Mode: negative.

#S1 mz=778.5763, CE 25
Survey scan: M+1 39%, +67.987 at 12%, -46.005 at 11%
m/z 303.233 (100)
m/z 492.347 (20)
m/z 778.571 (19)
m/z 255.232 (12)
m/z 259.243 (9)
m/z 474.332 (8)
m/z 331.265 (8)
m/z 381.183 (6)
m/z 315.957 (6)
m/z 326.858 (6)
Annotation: Composition C45H81NO7P-; not identified further. Confidence 1.00. Retention 692 s.
Peaks:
  778.571 = C45H81NO7P- precursor
  381.183 = C20H30O5P-
  331.265 = C22H35O2-
  303.233 = C20H31O2-
  259.243 = C19H31-
  255.232 = C16H31O2-

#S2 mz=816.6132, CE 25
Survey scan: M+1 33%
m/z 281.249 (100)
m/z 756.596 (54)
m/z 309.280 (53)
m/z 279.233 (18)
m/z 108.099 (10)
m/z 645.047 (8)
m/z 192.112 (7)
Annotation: Likely formula C44H86NO7P ([M+HCOO]-, ion C45H87NO9P-). Class: Glycerophospholipids. Confidence 0.90. Retention 668 s.
Peaks:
  309.280 = C20H37O2-
  281.249 = C18H33O2-
  279.233 = C18H31O2-

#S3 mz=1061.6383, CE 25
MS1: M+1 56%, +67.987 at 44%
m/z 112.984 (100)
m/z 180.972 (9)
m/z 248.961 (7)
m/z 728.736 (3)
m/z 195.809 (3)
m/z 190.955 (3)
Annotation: Unknown. Retention 698 s.

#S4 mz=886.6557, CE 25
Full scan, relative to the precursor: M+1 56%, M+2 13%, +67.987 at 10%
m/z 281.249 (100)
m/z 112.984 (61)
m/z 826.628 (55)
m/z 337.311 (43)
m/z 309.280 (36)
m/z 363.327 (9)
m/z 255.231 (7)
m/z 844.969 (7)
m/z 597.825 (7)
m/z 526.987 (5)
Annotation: Lipid: PC 40:2 (C48H92NO8P, [M+HCOO]-). Only the total of carbons and double bonds is known. Retention 703 s.
Peaks:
  363.327 = C24H43O2-
  337.311 = C22H41O2-
  309.280 = C20H37O2-
  281.249 = C18H33O2-

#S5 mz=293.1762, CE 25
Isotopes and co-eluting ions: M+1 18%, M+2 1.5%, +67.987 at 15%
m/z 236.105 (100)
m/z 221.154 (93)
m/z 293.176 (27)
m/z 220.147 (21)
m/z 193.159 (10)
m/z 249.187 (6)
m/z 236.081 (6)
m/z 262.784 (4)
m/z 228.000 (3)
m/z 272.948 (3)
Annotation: Composition C17H25O4-; not identified further. Confidence 1.00. Retention 679 s.
Peaks:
  293.176 = C17H25O4- precursor
  236.105 = C13H16O4-•
  221.154 = C14H21O2- (loss of C3H4O2)
  220.147 = C14H20O2-•
  193.159 = C13H21O-

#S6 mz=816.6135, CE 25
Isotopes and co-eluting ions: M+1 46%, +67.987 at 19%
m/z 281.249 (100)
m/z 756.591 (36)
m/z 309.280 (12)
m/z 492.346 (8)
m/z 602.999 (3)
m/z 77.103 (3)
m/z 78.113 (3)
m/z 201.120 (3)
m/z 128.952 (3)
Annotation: Likely formula C44H86NO7P ([M+HCOO]-, ion C45H87NO9P-). Class: Glycerophospholipids. Confidence 0.98. Retention 683 s.
Peaks:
  756.591 = C43H83NO7P- (loss of C2H4O2)
  492.346 = C25H51NO6P-
  309.280 = C20H37O2-
  281.249 = C18H33O2-

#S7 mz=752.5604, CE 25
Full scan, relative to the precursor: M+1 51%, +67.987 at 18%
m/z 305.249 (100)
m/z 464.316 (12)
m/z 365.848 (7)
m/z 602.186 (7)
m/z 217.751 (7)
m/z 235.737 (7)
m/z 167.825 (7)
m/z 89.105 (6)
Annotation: Likely formula C43H80NO7P ([M-H]-, ion C43H79NO7P-). Confidence 0.93. Retention 683 s.
Peaks:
  305.249 = C20H33O2-

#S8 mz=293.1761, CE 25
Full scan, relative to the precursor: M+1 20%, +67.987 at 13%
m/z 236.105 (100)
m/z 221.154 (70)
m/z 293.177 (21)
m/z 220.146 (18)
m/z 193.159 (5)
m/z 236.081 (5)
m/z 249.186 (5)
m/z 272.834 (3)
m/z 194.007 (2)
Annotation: Composition C17H25O4-; not identified further. Confidence 1.00. Retention 663 s.
Peaks:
  293.177 = C17H25O4- precursor
  249.186 = C16H25O2- (loss of CO2)
  236.105 = C13H16O4-•
  221.154 = C14H21O2- (loss of C3H4O2)
  220.146 = C14H20O2-•
  193.159 = C13H21O-

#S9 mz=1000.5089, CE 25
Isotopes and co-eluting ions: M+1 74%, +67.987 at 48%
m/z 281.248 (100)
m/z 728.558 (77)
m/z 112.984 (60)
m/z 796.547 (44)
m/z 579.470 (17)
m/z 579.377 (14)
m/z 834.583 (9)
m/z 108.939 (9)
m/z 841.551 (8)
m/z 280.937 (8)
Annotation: Unknown. Retention 692 s.

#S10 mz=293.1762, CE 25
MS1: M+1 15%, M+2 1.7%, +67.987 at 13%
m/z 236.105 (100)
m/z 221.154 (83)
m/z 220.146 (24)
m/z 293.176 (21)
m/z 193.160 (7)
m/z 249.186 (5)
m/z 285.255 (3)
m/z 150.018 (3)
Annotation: Composition C17H25O4-; not identified further. Confidence 1.00. Retention 671 s.
Peaks:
  293.176 = C17H25O4- precursor
  249.186 = C16H25O2- (loss of CO2)
  236.105 = C13H16O4-•
  221.154 = C14H21O2- (loss of C3H4O2)
  220.146 = C14H20O2-•
  193.160 = C13H21O-

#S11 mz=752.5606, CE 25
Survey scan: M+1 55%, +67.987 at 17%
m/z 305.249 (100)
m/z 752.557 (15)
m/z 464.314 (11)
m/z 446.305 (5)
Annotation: Likely formula C43H80NO7P ([M-H]-, ion C43H79NO7P-). Class: Glycerophospholipids. Confidence 1.00. Retention 674 s.
Peaks:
  752.557 = C43H79NO7P- precursor
  464.314 = C23H47NO6P-
  446.305 = C23H45NO5P-
  305.249 = C20H33O2-

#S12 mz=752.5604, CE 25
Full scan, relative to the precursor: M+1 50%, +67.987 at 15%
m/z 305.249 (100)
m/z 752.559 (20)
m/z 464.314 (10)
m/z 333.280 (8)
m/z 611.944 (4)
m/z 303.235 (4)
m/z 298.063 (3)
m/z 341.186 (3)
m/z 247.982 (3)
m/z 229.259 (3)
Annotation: Likely formula C43H80NO7P ([M-H]-, ion C43H79NO7P-). Class: Glycerophospholipids. Confidence 0.99. Retention 666 s.
Peaks:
  752.559 = C43H79NO7P- precursor
  464.314 = C23H47NO6P-
  333.280 = C22H37O2-
  305.249 = C20H33O2-

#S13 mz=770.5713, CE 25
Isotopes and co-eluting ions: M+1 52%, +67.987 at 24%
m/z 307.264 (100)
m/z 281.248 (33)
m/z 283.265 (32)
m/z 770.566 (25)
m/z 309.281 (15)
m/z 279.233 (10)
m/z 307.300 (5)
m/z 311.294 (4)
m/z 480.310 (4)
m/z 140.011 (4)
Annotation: Lipid: PE 38:2 (C43H82NO8P, [M-H]-). Retention 676 s.
Peaks:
  770.566 = C43H81NO8P- precursor
  480.310 = C23H47NO7P-
  311.294 = C20H39O2-
  307.300 = C21H39O-
  307.264 = C20H35O2-
  283.265 = C18H35O2-
  281.248 = C18H33O2-
  279.233 = C18H31O2-

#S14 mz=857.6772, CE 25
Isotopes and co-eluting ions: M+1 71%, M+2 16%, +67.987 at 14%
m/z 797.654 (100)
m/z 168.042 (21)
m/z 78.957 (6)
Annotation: [M+HCOO]- of SM 42:2;O2, C47H93N2O6P (rule-based lipid annotation). Only the total of carbons and double bonds is known. Retention 693 s.
Peaks:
  797.654 = C46H90N2O6P- (loss of C2H4O2)
  168.042 = C4H11NO4P-

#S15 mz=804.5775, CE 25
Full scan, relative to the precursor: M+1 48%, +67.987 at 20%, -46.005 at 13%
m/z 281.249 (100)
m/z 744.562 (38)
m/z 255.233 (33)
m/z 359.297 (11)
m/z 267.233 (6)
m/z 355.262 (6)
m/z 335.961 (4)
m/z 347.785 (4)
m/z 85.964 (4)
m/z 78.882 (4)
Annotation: Composition C43H83NO10P-; not identified further. Class: Glycerophospholipids. Confidence 0.99. Retention 667 s.
Peaks:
  355.262 = C17H40O5P-
  281.249 = C18H33O2-
  267.233 = C17H31O2-
  255.233 = C16H31O2-

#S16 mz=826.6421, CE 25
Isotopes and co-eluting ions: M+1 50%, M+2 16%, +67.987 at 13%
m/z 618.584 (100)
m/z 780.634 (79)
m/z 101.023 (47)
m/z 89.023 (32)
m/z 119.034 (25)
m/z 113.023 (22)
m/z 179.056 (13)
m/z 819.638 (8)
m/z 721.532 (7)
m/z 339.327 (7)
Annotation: Composition C47H88NO10-; not identified further. Confidence 0.97. Retention 661 s.
Peaks:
  780.634 = C46H86NO8- (loss of CH2O2)
  618.584 = C40H76NO3-
  339.327 = C22H43O2-
  179.056 = C6H11O6-

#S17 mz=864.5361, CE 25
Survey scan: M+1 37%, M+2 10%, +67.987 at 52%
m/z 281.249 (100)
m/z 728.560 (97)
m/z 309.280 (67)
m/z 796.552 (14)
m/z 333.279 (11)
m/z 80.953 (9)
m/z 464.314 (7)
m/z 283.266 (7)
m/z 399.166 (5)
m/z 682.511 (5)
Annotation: Not annotated. Retention 686 s.

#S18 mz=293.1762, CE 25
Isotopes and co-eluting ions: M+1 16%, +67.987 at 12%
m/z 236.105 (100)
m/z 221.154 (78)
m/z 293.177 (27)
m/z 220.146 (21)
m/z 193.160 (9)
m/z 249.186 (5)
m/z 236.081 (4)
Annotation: Composition C17H25O4-; not identified further. Confidence 1.00. Retention 687 s.
Peaks:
  293.177 = C17H25O4- precursor
  249.186 = C16H25O2- (loss of CO2)
  236.105 = C13H16O4-•
  221.154 = C14H21O2- (loss of C3H4O2)
  220.146 = C14H20O2-•
  193.160 = C13H21O-

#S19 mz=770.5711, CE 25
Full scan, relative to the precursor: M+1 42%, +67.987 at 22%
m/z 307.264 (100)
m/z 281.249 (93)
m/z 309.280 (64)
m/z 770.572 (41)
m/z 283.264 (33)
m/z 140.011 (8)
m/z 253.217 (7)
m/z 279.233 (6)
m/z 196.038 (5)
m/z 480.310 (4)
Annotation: Lipid: PE 38:2 (C43H82NO8P, [M-H]-). Only the total of carbons and double bonds is known. Retention 667 s.
Peaks:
  770.572 = C43H81NO8P- precursor
  480.310 = C23H47NO7P-
  309.280 = C20H37O2-
  307.264 = C20H35O2-
  283.264 = C18H35O2-
  281.249 = C18H33O2-
  279.233 = C18H31O2-
  253.217 = C16H29O2-
  196.038 = C5H11NO5P-
  140.011 = C2H7NO4P-

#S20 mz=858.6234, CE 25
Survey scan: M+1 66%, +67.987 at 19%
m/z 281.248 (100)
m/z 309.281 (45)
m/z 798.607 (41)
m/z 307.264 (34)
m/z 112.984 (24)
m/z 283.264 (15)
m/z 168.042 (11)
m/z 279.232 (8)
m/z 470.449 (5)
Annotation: Likely formula C46H88NO8P ([M+HCOO]-, ion C47H89NO10P-). Class: Glycerophospholipids. Confidence 0.94. Retention 669 s.
Peaks:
  309.281 = C20H37O2-
  307.264 = C20H35O2-
  283.264 = C18H35O2-
  281.248 = C18H33O2-
  279.232 = C18H31O2-
  168.042 = C4H11NO4P-

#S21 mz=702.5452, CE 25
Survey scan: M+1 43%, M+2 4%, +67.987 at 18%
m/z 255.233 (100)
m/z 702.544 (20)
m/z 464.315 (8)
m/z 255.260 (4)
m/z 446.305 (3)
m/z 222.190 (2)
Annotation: Composition C39H77NO7P-; not identified further. Class: Glycerophospholipids. Confidence 0.99. Retention 683 s.
Peaks:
  702.544 = C39H77NO7P- precursor
  464.315 = C23H47NO6P-
  255.233 = C16H31O2-

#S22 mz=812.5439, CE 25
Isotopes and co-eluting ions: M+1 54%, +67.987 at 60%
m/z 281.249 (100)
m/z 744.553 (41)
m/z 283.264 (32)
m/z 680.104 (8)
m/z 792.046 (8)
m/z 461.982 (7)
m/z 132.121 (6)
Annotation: No annotation. Retention 677 s.

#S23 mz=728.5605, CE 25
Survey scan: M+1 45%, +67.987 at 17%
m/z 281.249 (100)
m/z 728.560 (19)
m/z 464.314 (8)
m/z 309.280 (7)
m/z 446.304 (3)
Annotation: Composition C41H79NO7P-; not identified further. Class: Glycerophospholipids. Confidence 1.00. Retention 695 s.
Peaks:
  728.560 = C41H79NO7P- precursor
  464.314 = C23H47NO6P-
  309.280 = C20H37O2-
  281.249 = C18H33O2-

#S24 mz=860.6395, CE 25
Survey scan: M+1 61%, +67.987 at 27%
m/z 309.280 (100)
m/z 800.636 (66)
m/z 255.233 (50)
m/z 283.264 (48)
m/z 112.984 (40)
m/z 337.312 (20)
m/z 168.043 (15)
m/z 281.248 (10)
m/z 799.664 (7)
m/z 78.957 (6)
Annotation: Likely formula C46H90NO8P ([M+HCOO]-, ion C47H91NO10P-). Class: Glycerophospholipids. Confidence 0.97. Retention 699 s.
Peaks:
  337.312 = C22H41O2-
  309.280 = C20H37O2-
  283.264 = C18H35O2-
  281.248 = C18H33O2-
  255.233 = C16H31O2-
  168.043 = C4H11NO4P-

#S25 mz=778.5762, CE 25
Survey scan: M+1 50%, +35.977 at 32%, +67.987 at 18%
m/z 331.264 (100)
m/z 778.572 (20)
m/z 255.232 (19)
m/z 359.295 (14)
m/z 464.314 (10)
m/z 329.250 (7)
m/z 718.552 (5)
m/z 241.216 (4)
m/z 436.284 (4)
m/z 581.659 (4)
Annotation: Likely formula C45H82NO7P ([M-H]-, ion C45H81NO7P-). Class: Glycerophospholipids. Confidence 0.90. Retention 666 s.
Peaks:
  778.572 = C45H81NO7P- precursor
  464.314 = C23H47NO6P-
  436.284 = C21H43NO6P-
  359.295 = C24H39O2-
  331.264 = C22H35O2-
  255.232 = C16H31O2-

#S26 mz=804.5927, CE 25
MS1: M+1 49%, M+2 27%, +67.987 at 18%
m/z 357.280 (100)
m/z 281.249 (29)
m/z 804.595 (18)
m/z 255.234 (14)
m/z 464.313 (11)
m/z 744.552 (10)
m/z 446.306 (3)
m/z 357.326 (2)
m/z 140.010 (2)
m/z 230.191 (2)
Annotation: Composition C47H83NO7P-; not identified further. Class: Glycerophospholipids. Confidence 1.00. Retention 686 s.
Peaks:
  804.595 = C47H83NO7P- precursor
  464.313 = C23H47NO6P-
  357.280 = C24H37O2-
  281.249 = C18H33O2-
  255.234 = C16H31O2-

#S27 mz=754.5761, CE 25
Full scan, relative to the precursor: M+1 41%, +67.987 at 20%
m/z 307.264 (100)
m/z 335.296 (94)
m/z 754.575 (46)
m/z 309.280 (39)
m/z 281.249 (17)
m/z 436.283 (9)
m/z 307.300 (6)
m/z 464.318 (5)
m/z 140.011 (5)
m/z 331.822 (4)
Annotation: Likely formula C43H82NO7P ([M-H]-, ion C43H81NO7P-). Class: Glycerophospholipids. Confidence 0.97. Retention 699 s.
Peaks:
  754.575 = C43H81NO7P- precursor
  436.283 = C21H43NO6P-
  335.296 = C22H39O2-
  309.280 = C20H37O2-
  307.300 = C21H39O-
  307.264 = C20H35O2-
  281.249 = C18H33O2-
  140.011 = C2H7NO4P-

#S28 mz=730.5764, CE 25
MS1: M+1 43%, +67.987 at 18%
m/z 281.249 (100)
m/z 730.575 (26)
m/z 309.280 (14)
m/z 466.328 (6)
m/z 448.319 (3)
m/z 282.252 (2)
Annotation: Composition C41H81NO7P-; not identified further. Class: Glycerophospholipids. Confidence 1.00. Retention 708 s.
Peaks:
  730.575 = C41H81NO7P- precursor
  309.280 = C20H37O2-
  281.249 = C18H33O2-

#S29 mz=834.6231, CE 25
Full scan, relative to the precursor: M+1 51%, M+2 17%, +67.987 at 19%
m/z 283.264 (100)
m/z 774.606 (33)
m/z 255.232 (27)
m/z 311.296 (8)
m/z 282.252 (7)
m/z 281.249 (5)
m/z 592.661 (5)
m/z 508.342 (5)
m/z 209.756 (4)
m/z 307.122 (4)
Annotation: Head-group and chain ions give phosphatidylcholine: PC 18:0_18:0, C44H88NO8P, [M+HCOO]-. Retention 699 s.
Peaks:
  508.342 = C25H51NO7P-
  311.296 = C20H39O2-
  283.264 = C18H35O2-
  281.249 = C18H33O2-
  255.232 = C16H31O2-

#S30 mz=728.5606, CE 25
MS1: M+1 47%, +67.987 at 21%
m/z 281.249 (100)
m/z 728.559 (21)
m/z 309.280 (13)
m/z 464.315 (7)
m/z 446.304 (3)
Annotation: Likely formula C41H80NO7P ([M-H]-, ion C41H79NO7P-). Class: Glycerophospholipids. Confidence 0.99. Retention 702 s.
Peaks:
  728.559 = C41H79NO7P- precursor
  464.315 = C23H47NO6P-
  309.280 = C20H37O2-
  281.249 = C18H33O2-

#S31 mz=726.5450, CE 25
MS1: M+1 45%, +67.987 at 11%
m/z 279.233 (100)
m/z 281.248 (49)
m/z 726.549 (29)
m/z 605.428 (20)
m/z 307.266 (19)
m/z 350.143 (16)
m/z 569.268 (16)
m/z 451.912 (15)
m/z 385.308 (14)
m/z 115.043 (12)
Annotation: Likely formula C41H78NO7P ([M-H]-, ion C41H77NO7P-). Class: Glycerophospholipids. Confidence 0.92. Retention 664 s.
Peaks:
  726.549 = C41H77NO7P- precursor
  281.248 = C18H33O2-
  279.233 = C18H31O2-
  115.043 = C8H5N-•

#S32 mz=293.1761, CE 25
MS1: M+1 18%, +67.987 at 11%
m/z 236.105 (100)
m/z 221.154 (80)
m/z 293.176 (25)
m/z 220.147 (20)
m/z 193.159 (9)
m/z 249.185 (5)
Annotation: Composition C17H25O4-; not identified further. Confidence 1.00. Retention 695 s.
Peaks:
  293.176 = C17H25O4- precursor
  249.185 = C16H25O2- (loss of CO2)
  236.105 = C13H16O4-•
  221.154 = C14H21O2- (loss of C3H4O2)
  220.147 = C14H20O2-•
  193.159 = C13H21O-

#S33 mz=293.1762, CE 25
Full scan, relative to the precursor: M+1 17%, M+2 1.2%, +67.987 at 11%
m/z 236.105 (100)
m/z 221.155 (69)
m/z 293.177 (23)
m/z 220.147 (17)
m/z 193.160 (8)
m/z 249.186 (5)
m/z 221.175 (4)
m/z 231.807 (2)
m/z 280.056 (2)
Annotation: Composition C17H25O4-; not identified further. Confidence 1.00. Retention 703 s.
Peaks:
  293.177 = C17H25O4- precursor
  249.186 = C16H25O2- (loss of CO2)
  236.105 = C13H16O4-•
  221.155 = C14H21O2- (loss of C3H4O2)
  220.147 = C14H20O2-•
  193.160 = C13H21O-

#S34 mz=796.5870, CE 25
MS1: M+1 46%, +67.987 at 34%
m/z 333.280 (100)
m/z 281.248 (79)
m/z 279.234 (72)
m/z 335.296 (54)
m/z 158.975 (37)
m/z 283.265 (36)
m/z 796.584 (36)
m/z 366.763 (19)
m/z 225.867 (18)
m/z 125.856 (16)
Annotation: Likely formula C45H84NO8P ([M-H]-, ion C45H83NO8P-). Class: Glycerophospholipids. Confidence 0.95. Retention 676 s.
Peaks:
  796.584 = C45H83NO8P- precursor
  335.296 = C22H39O2-
  333.280 = C22H37O2-
  283.265 = C18H35O2-
  281.248 = C18H33O2-
  279.234 = C18H31O2-

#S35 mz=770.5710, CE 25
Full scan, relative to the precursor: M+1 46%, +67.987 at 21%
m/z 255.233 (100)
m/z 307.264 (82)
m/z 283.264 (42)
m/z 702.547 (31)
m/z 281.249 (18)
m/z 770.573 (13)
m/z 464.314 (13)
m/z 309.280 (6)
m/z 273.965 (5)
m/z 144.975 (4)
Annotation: Likely formula C43H82NO8P ([M-H]-, ion C43H81NO8P-). Confidence 0.99. Retention 684 s.
Peaks:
  770.573 = C43H81NO8P- precursor
  464.314 = C23H47NO6P-
  309.280 = C20H37O2-
  307.264 = C20H35O2-
  283.264 = C18H35O2-
  281.249 = C18H33O2-
  255.233 = C16H31O2-

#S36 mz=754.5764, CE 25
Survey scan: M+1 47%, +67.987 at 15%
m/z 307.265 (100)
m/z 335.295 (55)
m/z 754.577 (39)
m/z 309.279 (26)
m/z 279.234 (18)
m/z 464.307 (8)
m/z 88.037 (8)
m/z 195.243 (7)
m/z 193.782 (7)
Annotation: Likely formula C43H82NO7P ([M-H]-, ion C43H81NO7P-). Confidence 0.96. Retention 707 s.
Peaks:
  754.577 = C43H81NO7P- precursor
  335.295 = C22H39O2-
  309.279 = C20H37O2-
  307.265 = C20H35O2-

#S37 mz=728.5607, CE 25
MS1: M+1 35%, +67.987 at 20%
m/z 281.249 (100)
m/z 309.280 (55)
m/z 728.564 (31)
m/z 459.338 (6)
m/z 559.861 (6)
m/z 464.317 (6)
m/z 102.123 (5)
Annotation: Lipid PE O-36:2 (C41H80NO7P, [M-H]-); chains and positions are not fixed. Confidence 0.95. Retention 681 s.
Peaks:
  728.564 = C41H79NO7P- precursor
  309.280 = C20H37O2-
  281.249 = C18H33O2-

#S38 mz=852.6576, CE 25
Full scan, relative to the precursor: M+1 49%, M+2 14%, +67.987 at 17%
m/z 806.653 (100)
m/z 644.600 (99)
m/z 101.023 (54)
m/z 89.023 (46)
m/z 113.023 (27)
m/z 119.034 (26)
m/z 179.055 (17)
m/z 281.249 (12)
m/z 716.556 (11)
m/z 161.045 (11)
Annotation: Composition C49H90NO10-; not identified further. Class: Sphingolipids. Confidence 0.99. Retention 666 s.
Peaks:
  806.653 = C48H88NO8- (loss of CH2O2)
  644.600 = C42H78NO3-
  281.249 = C18H33O2-
  161.045 = C6H9O5-

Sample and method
Source: Homo sapiens
Acquired on: Thermo Q Exactive Orbitrap
Study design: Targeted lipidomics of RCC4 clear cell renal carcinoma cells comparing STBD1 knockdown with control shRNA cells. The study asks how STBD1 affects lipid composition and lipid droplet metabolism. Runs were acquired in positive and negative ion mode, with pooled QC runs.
Strain: RCC4
Genotype: STBD1 knockdown (shSTBD1)
Material: renal cancer cells
Medium: DMEM with 10% fetal bovine serum
Extract: methanol-chloroform lipid extraction
Method: negative ion mode
Dataset: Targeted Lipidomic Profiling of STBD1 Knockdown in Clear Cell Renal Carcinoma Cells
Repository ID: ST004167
